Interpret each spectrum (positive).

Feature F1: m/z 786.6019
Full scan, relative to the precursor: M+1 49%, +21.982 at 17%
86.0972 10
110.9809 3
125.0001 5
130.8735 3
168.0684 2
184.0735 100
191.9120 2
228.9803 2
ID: phosphatidylcholine; PC 36:2; C44H84NO8P; [M+H]+. Retention time: 3.4 min. Collision energy 30.
Fragment ions: 184.0735 = C5H15NO4P+; 125.0001 = C2H6O4P+; 86.0972 = C5H12N+

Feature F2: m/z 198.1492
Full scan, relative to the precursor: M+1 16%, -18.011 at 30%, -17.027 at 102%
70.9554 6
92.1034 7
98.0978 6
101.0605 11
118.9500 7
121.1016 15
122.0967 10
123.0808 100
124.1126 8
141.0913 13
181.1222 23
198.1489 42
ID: Composition C11H20NO2+; not identified further. Estimated probability 1.00. Retention time: 3.4 min. Collision energy 30.
Fragment ions: 198.1489 = C11H20NO2+ precursor; 141.0913 = C8H13O2+; 124.1126 = C8H14N+; 123.0808 = C8H11O+; 122.0967 = C8H12N+; 121.1016 = C9H13+; 101.0605 = C5H9O2+; 98.0978 = C6H12N+

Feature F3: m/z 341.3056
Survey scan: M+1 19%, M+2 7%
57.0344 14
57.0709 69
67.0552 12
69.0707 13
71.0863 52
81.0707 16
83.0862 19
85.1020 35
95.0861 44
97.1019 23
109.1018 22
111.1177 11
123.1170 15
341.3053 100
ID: Composition C21H41O3+; not identified further. Likely class: Glycerolipids. May be an in-source fragment. Estimated probability 1.00. Retention time: 3.4 min. Collision energy 30.
Fragment ions: 341.3053 = C21H41O3+ precursor; 123.1170 = C9H15+; 111.1177 = C8H15+; 109.1018 = C8H13+; 97.1019 = C7H13+; 95.0861 = C7H11+; 85.1020 = C6H13+; 83.0862 = C6H11+; 81.0707 = C6H9+; 71.0863 = C5H11+; 69.0707 = C5H9+; 67.0552 = C5H7+; 57.0709 = C4H9+; 57.0344 = C3H5O+

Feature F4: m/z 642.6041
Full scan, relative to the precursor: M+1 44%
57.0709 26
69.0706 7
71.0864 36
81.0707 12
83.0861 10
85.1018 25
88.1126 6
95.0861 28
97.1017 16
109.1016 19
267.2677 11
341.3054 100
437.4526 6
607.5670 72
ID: Fragments are those of a diacylglycerol. Mass fits DG 18:0_18:0, C39H76O5, as [M+NH4]+. Retention time: 3.4 min. Collision energy 30.
Fragment ions: 109.1016 = C8H13+; 97.1017 = C7H13+; 95.0861 = C7H11+; 88.1126 = C5H14N+; 85.1018 = C6H13+; 83.0861 = C6H11+; 81.0707 = C6H9+; 71.0864 = C5H11+; 69.0706 = C5H9+; 57.0709 = C4H9+

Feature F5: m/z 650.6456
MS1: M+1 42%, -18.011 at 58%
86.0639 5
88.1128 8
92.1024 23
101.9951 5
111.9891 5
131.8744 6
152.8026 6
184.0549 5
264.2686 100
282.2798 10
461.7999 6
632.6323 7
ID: Head-group and chain ions give ceramide: Cer 18:1;O2/24:0, C42H83NO3, [M+H]+. Retention time: 3.4 min. Collision energy 30.
Fragment ions: 282.2798 = C18H36NO+; 88.1128 = C5H14N+

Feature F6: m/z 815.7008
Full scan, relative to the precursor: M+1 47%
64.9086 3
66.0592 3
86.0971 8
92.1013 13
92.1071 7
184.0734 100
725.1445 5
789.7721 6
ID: [M+H]+ of SM 42:1;O2, C47H95N2O6P (rule-based lipid annotation). Retention time: 3.4 min. Collision energy 30.
Fragment ions: 184.0734 = C5H15NO4P+; 86.0971 = C5H12N+

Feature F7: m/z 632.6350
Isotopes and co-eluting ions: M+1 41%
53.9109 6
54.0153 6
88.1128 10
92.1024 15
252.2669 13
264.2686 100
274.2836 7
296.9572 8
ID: Cer 18:1;O2/24:0, C42H83NO3, [M+H-H2O]+; ceramide by its class-specific fragments. Retention time: 3.4 min. Collision energy 30.
Fragment ions: 88.1128 = C5H14N+

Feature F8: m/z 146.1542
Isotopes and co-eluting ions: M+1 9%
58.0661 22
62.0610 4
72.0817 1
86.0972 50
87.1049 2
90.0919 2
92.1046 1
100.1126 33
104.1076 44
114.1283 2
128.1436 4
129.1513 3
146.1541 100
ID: Ion C8H20NO+, likely [M+H]+ of C8H19NO; structure open. Likely class: Organonitrogen compounds. Estimated probability 0.90. Retention time: 3.5 min. Collision energy 30.
Fragment ions: 146.1541 = C8H20NO+ precursor; 128.1436 = C8H18N+; 104.1076 = C5H14NO+; 100.1126 = C6H14N+; 90.0919 = C4H12NO+; 86.0972 = C5H12N+; 62.0610 = C2H8NO+; 58.0661 = C3H8N+
Ranked candidates for C8H19NO [M+H]+: N-ethyl-N-propylpropan-1-amine oxide, CCC[N+]([O-])(CC)CCC, p=0.31; CCCC[N+](C)([O-])CCC (in silico), p=0.06; none of these, p=0.63

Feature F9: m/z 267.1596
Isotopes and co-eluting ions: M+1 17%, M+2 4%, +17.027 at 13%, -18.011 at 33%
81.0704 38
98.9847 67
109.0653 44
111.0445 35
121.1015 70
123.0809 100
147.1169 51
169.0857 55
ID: Composition C15H23O4+; not identified further. Estimated probability 1.00. Retention time: 3.5 min. Collision energy 30.
Fragment ions: 147.1169 = C11H15+; 123.0809 = C8H11O+; 121.1015 = C9H13+; 111.0445 = C6H7O2+; 109.0653 = C7H9O+; 81.0704 = C6H9+

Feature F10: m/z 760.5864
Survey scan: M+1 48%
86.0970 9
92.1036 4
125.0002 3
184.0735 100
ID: PC 34:1, C42H82NO8P, [M+H]+; phosphatidylcholine by its class-specific fragments. Sum composition; the individual chains are not resolved. Retention time: 3.5 min. Collision energy 30.
Fragment ions: 184.0735 = C5H15NO4P+; 86.0970 = C5H12N+

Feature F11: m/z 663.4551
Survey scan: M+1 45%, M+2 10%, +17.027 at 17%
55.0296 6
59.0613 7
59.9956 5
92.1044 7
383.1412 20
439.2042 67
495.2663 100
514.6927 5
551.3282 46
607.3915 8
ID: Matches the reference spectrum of Tris(2,4-di-tert-butylphenyl)phosphate. Formula C42H63O4P, ion [M+H]+, structure CC(C)(C)c1ccc(OP(=O)(Oc2ccc(C(C)(C)C)cc2C(C)(C)C)Oc2ccc(C(C)(C)C)cc2C(C)(C)C)c(C(C)(C)C)c1. Class: Organic phosphoric acids and derivatives. Retention time: 3.5 min. Collision energy 30.
Fragment ions: 439.2042 = C26H32O4P+

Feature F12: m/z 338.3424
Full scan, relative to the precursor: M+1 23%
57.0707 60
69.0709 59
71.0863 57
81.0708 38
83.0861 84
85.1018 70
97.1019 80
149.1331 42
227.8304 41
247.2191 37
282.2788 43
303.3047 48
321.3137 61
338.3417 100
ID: Composition C22H44NO+; not identified further. Estimated probability 0.99. Retention time: 3.5 min. Collision energy 30.
Fragment ions: 338.3417 = C22H44NO+ precursor; 149.1331 = C11H17+; 97.1019 = C7H13+; 85.1018 = C6H13+; 83.0861 = C6H11+; 81.0708 = C6H9+; 71.0863 = C5H11+; 69.0709 = C5H9+; 57.0707 = C4H9+

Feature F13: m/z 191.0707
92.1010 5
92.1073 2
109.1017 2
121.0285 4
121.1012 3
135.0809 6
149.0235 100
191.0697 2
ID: Composition C11H11O3+; not identified further. Estimated probability 0.96. Retention time: 3.5 min. Collision energy 30.
Fragment ions: 191.0697 = C11H11O3+ precursor; 149.0235 = C8H5O3+; 135.0809 = C9H11O+
Ranked candidates for C11H12O4 [M+H-H2O]+: 2-propoxycarbonylbenzoic acid, CCCOC(=O)c1ccccc1C(=O)O, p=0.12; none of these, p=0.88

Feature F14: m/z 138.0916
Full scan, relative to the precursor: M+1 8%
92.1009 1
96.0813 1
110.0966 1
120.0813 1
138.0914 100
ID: Composition C8H12NO+; not identified further. Estimated probability 1.00. Retention time: 3.5 min. Collision energy 30.
Fragment ions: 138.0914 = C8H12NO+ precursor; 120.0813 = C8H10N+; 110.0966 = C7H12N+; 96.0813 = C6H10N+

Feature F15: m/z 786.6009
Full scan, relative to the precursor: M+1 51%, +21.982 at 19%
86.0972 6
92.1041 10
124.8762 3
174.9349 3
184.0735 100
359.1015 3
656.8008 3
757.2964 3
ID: Lipid: PC 36:2 (C44H84NO8P, [M+H]+). Retention time: 3.6 min. Collision energy 30.
Fragment ions: 184.0735 = C5H15NO4P+; 86.0972 = C5H12N+

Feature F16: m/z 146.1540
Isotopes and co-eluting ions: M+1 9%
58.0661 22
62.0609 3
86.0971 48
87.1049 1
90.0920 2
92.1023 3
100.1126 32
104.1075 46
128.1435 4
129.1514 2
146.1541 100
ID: Ion C8H20NO+, likely [M+H]+ of C8H19NO; structure open. Likely class: Organonitrogen compounds. Estimated probability 0.90. Retention time: 3.6 min. Collision energy 30.
Fragment ions: 146.1541 = C8H20NO+ precursor; 128.1435 = C8H18N+; 104.1075 = C5H14NO+; 100.1126 = C6H14N+; 86.0971 = C5H12N+; 62.0609 = C2H8NO+; 58.0661 = C3H8N+
Ranked candidates for C8H19NO [M+H]+: N-ethyl-N-propylpropan-1-amine oxide, CCC[N+]([O-])(CC)CCC, p=0.31; CCCC[N+](C)([O-])CCC (in silico), p=0.06; none of these, p=0.63

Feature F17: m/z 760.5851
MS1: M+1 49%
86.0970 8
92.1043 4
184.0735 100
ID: Fragments are those of a phosphatidylcholine. Mass fits PC 34:1, C42H82NO8P, as [M+H]+. Retention time: 3.6 min. Collision energy 30.
Fragment ions: 184.0735 = C5H15NO4P+; 86.0970 = C5H12N+

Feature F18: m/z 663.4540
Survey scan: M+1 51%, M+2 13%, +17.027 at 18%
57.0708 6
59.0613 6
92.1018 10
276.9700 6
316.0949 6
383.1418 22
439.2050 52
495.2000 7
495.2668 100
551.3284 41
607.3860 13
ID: [M+H]+, C42H63O4P, CC(C)(C)c1ccc(OP(=O)(Oc2ccc(C(C)(C)C)cc2C(C)(C)C)Oc2ccc(C(C)(C)C)cc2C(C)(C)C)c(C(C)(C)C)c1, Tris(2,4-di-tert-butylphenyl)phosphate [level 2]. Compound class: Organic acids and derivatives / Organic phosphoric acids and derivatives. Retention time: 3.7 min. Collision energy 30.
Fragment ions: 495.2668 = C30H40O4P+; 439.2050 = C26H32O4P+; 383.1418 = C22H24O4P+

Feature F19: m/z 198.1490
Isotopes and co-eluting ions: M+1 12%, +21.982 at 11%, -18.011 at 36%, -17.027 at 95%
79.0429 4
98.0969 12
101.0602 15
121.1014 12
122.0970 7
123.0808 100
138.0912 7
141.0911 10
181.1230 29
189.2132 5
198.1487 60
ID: Composition C11H20NO2+; not identified further. Estimated probability 1.00. Retention time: 3.7 min. Collision energy 30.
Fragment ions: 198.1487 = C11H20NO2+ precursor; 181.1230 = C11H17O2+; 141.0911 = C8H13O2+; 138.0912 = C8H12NO+; 123.0808 = C8H11O+; 122.0970 = C8H12N+; 121.1014 = C9H13+; 101.0602 = C5H9O2+; 98.0969 = C6H12N+

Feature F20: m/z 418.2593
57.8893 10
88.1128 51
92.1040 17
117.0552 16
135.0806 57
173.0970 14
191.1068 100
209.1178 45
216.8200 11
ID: Composition C24H36NO5+; not identified further. Likely class: Benzene and substituted derivatives. Estimated probability 1.00. Retention time: 3.7 min. Collision energy 30.
Fragment ions: 209.1178 = C12H17O3+; 191.1068 = C12H15O2+; 173.0970 = C12H13O+; 135.0806 = C9H11O+; 117.0552 = C5H9O3+

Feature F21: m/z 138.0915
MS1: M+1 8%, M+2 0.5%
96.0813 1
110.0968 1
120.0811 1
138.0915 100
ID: Composition C8H12NO+; not identified further. Estimated probability 1.00. Retention time: 3.7 min. Collision energy 30.
Fragment ions: 138.0915 = C8H12NO+ precursor; 120.0811 = C8H10N+; 110.0968 = C7H12N+; 96.0813 = C6H10N+
Ranked candidates for C8H11NO [M+H]+: 1,2,3,4,5,6-hexahydro-7H-cyclopenta[b]pyridin-7-one, O=C1CCC2=C1NCCC2, p=0.18; none of these, p=0.82

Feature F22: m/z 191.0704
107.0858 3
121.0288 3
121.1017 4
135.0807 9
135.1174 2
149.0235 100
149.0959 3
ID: Composition C11H11O3+; not identified further. Estimated probability 0.96. Retention time: 3.7 min. Collision energy 30.
Fragment ions: 149.0235 = C8H5O3+; 135.0807 = C9H11O+
Ranked candidates for C11H12O4 [M+H-H2O]+: 2-propoxycarbonylbenzoic acid, CCCOC(=O)c1ccccc1C(=O)O, p=0.12; none of these, p=0.88

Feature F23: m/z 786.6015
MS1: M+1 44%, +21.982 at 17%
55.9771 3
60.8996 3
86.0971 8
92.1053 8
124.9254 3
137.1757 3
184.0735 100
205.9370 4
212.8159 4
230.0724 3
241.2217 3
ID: phosphatidylcholine; PC 36:2; C44H84NO8P; [M+H]+. Only the total of carbons and double bonds is known. Retention time: 3.7 min. Collision energy 30.
Fragment ions: 184.0735 = C5H15NO4P+; 86.0971 = C5H12N+

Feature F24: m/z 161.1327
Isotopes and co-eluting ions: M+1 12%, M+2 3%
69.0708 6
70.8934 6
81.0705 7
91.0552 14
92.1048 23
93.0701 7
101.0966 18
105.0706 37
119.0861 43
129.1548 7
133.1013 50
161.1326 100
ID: Composition C12H17+; not identified further. May be an in-source fragment. Estimated probability 1.00. Retention time: 3.7 min. Collision energy 30.
Fragment ions: 161.1326 = C12H17+ precursor; 133.1013 = C10H13+; 119.0861 = C9H11+; 105.0706 = C8H9+; 93.0701 = C7H9+; 91.0552 = C7H7+; 81.0705 = C6H9+; 69.0708 = C5H9+

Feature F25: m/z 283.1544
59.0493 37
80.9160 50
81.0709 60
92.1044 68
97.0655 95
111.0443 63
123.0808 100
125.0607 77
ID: Composition C15H23O5+; not identified further. Estimated probability 0.98. Retention time: 3.7 min. Collision energy 30.
Fragment ions: 125.0607 = C7H9O2+; 123.0808 = C8H11O+; 111.0443 = C6H7O2+; 97.0655 = C6H9O+; 81.0709 = C6H9+; 59.0493 = C3H7O+
Ranked candidates for C15H22O5 [M+H]+: CC(C=CC1(O)C2(C)COC1(C)CC(O)C2)=CC(=O)O, p=0.12; none of these, p=0.88

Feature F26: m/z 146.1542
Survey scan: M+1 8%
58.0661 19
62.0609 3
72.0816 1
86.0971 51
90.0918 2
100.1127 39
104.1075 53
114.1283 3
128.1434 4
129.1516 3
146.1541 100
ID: Ion C8H20NO+, likely [M+H]+ of C8H19NO; structure open. Likely class: Organonitrogen compounds. Estimated probability 0.90. Retention time: 3.8 min. Collision energy 30.
Fragment ions: 146.1541 = C8H20NO+ precursor; 128.1434 = C8H18N+; 114.1283 = C7H16N+; 104.1075 = C5H14NO+; 100.1127 = C6H14N+; 90.0918 = C4H12NO+; 86.0971 = C5H12N+; 62.0609 = C2H8NO+; 58.0661 = C3H8N+
Ranked candidates for C8H19NO [M+H]+: N-ethyl-N-propylpropan-1-amine oxide, CCC[N+]([O-])(CC)CCC, p=0.31; CCCC[N+](C)([O-])CCC (in silico), p=0.06; none of these, p=0.63

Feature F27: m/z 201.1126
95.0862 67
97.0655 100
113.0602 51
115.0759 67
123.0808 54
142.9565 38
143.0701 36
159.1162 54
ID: Composition C10H17O4+; not identified further. Estimated probability 0.99. Retention time: 3.8 min. Collision energy 30.
Fragment ions: 143.0701 = C7H11O3+; 123.0808 = C8H11O+; 115.0759 = C6H11O2+; 113.0602 = C6H9O2+; 97.0655 = C6H9O+; 95.0862 = C7H11+

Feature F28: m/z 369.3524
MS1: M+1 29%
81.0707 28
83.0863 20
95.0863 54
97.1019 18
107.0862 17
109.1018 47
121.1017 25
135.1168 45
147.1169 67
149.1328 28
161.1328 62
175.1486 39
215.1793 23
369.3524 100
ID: Composition C27H45+; not identified further. Likely class: Steroids and steroid derivatives. May be an in-source fragment. Estimated probability 1.00. Retention time: 3.8 min. Collision energy 30.
Fragment ions: 369.3524 = C27H45+ precursor; 175.1486 = C13H19+; 161.1328 = C12H17+; 149.1328 = C11H17+; 147.1169 = C11H15+; 135.1168 = C10H15+; 121.1017 = C9H13+; 109.1018 = C8H13+; 107.0862 = C8H11+; 97.1019 = C7H13+; 95.0863 = C7H11+; 83.0863 = C6H11+; 81.0707 = C6H9+

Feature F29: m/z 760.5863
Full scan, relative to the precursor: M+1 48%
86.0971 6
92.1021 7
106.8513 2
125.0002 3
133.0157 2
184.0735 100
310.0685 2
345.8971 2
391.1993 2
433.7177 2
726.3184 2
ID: Level 3: PC 34:1 | C42H82NO8P | [M+H]+. Retention time: 3.8 min. Collision energy 30.
Fragment ions: 184.0735 = C5H15NO4P+; 86.0971 = C5H12N+

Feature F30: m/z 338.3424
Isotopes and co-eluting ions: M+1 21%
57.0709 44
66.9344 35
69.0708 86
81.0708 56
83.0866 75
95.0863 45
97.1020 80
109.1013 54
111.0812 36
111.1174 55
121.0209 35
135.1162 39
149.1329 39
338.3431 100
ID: Composition C22H44NO+; not identified further. Estimated probability 1.00. Retention time: 3.8 min. Collision energy 30.
Fragment ions: 338.3431 = C22H44NO+ precursor; 149.1329 = C11H17+; 111.1174 = C8H15+; 111.0812 = C7H11O+; 109.1013 = C8H13+; 97.1020 = C7H13+; 95.0863 = C7H11+; 83.0866 = C6H11+; 81.0708 = C6H9+; 69.0708 = C5H9+; 57.0709 = C4H9+

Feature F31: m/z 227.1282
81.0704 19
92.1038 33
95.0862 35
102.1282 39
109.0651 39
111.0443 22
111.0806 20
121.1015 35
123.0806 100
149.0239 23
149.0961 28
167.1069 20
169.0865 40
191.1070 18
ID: Ion C12H19O4+, likely [M+H]+ of C12H18O4; structure open. Estimated probability 0.94. Retention time: 3.8 min. Collision energy 30.
Fragment ions: 191.1070 = C12H15O2+; 169.0865 = C9H13O3+; 167.1069 = C10H15O2+; 149.0961 = C10H13O+; 123.0806 = C8H11O+; 121.1015 = C9H13+; 111.0806 = C7H11O+; 111.0443 = C6H7O2+; 109.0651 = C7H9O+; 95.0862 = C7H11+; 81.0704 = C6H9+

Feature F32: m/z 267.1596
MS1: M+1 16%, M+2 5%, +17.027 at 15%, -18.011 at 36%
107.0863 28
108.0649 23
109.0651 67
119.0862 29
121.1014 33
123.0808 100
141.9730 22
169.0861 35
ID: Composition C15H23O4+; not identified further. Estimated probability 0.99. Retention time: 3.9 min. Collision energy 30.
Fragment ions: 169.0861 = C9H13O3+; 123.0808 = C8H11O+; 121.1014 = C9H13+; 119.0862 = C9H11+; 109.0651 = C7H9O+; 107.0863 = C8H11+

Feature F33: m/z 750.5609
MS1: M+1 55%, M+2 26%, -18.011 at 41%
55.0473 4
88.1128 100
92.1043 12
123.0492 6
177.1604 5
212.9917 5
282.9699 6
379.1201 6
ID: Unknown. Retention time: 3.9 min. Collision energy 30.

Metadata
Sample origin: Homo sapiens
Mass spectrometer: Thermo Q Exactive Orbitrap
Sample: extract: methanol; method: positive ion mode, C18 reversed phase; material: melanoma cells; strain: A375; chromatography: Reversed phase; Phenomenex Kinetex C18 (30 x 2.1mm,1.7 um)
Project: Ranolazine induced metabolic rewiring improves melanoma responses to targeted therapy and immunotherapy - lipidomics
